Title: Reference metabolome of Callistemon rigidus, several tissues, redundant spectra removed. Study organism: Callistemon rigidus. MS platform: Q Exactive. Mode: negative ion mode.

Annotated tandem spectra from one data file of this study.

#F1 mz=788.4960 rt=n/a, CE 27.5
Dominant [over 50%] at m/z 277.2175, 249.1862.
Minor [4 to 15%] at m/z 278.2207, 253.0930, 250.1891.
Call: No annotation.

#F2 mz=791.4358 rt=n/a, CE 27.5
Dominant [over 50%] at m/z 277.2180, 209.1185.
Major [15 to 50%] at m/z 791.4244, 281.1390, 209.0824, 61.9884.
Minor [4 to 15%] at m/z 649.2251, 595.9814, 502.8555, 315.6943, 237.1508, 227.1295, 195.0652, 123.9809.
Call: Unassigned.

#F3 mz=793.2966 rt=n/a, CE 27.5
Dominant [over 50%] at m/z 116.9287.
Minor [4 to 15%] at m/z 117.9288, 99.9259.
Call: Not annotated.

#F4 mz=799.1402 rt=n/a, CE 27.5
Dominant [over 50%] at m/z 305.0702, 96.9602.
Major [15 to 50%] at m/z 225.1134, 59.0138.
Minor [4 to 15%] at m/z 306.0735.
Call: Not annotated.

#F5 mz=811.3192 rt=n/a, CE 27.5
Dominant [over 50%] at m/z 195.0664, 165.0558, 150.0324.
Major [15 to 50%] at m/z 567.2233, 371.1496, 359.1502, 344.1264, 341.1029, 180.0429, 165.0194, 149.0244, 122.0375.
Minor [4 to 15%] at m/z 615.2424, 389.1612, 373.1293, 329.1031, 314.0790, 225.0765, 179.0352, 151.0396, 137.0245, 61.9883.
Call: Ion C42H51O16-, likely [M-H]- of C42H52O16; structure open. (p = 0.92).
Structure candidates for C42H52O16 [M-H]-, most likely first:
  COc1cc(C(O)C(CO)Oc2c(OC)cc(C(O)C(CO)Oc3c(OC)cc(C4Oc5c(OC)cc(CCCO)cc5C4CO)cc3OC)cc2OC)ccc1O (in silico) 0.11
  other 0.89
Peaks:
  567.2233: C31H35O10-
  389.1612: C21H25O7-
  373.1293: C20H21O7-
  371.1496: C21H23O6-
  359.1502: C20H23O6-
  344.1264: C19H20O6-•
  341.1029: C19H17O6-
  329.1031: C18H17O6-
  225.0765: C11H13O5-
  195.0664: C10H11O4-
  180.0429: C9H8O4-•
  179.0352: C9H7O4-
  165.0558: C9H9O3-
  165.0194: C8H5O4-
  151.0396: C8H7O3-
  150.0324: C8H6O3-•
  149.0244: C8H5O3-
  137.0245: C7H5O3-
  122.0375: C7H6O2-•

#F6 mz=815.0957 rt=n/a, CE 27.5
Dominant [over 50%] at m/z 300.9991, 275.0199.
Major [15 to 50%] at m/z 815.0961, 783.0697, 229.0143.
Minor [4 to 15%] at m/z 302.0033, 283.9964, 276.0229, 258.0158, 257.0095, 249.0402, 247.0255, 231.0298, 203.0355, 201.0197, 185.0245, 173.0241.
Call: Ion C35H27O23-, likely [M-H]- of C35H28O23; structure open. Class: Tannins. (p = 0.99).
Peaks:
  815.0961: C35H27O23- (precursor)
  783.0697: C34H23O22- (loss of CH4O)
  275.0199: C13H7O7-
  249.0402: C12H9O6-
  247.0255: C12H7O6-
  231.0298: C12H7O5-
  203.0355: C11H7O4-

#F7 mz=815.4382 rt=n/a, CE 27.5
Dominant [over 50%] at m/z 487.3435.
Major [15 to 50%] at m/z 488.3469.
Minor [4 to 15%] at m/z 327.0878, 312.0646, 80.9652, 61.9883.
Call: No annotation.

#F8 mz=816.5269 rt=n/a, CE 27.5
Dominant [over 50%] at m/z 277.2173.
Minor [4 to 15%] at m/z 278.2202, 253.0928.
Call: No annotation.

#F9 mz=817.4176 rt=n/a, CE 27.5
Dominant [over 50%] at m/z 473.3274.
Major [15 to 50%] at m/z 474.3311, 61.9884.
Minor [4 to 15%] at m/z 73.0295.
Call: No annotation.

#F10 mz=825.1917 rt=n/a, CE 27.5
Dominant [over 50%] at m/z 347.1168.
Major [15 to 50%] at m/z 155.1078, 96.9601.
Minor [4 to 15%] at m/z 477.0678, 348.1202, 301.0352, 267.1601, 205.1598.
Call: No confident match or formula.

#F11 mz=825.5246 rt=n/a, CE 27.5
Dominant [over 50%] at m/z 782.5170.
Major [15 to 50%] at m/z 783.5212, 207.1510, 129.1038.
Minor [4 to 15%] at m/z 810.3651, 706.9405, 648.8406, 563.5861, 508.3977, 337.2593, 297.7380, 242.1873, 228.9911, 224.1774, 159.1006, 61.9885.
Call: No annotation.

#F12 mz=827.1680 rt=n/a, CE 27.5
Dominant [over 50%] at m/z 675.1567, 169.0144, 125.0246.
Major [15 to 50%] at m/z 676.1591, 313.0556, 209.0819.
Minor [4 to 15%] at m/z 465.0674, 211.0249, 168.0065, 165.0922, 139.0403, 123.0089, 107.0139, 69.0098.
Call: Ion C38H35O21-, likely [M-H]- of C38H36O21; structure open. (p = 0.98).
Peaks:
  675.1567: C31H31O17-
  465.0674: C20H17O13-
  211.0249: C9H7O6-
  209.0819: C11H13O4-
  169.0144: C7H5O5-
  165.0922: C10H13O2-
  139.0403: C7H7O3-
  125.0246: C6H5O3-
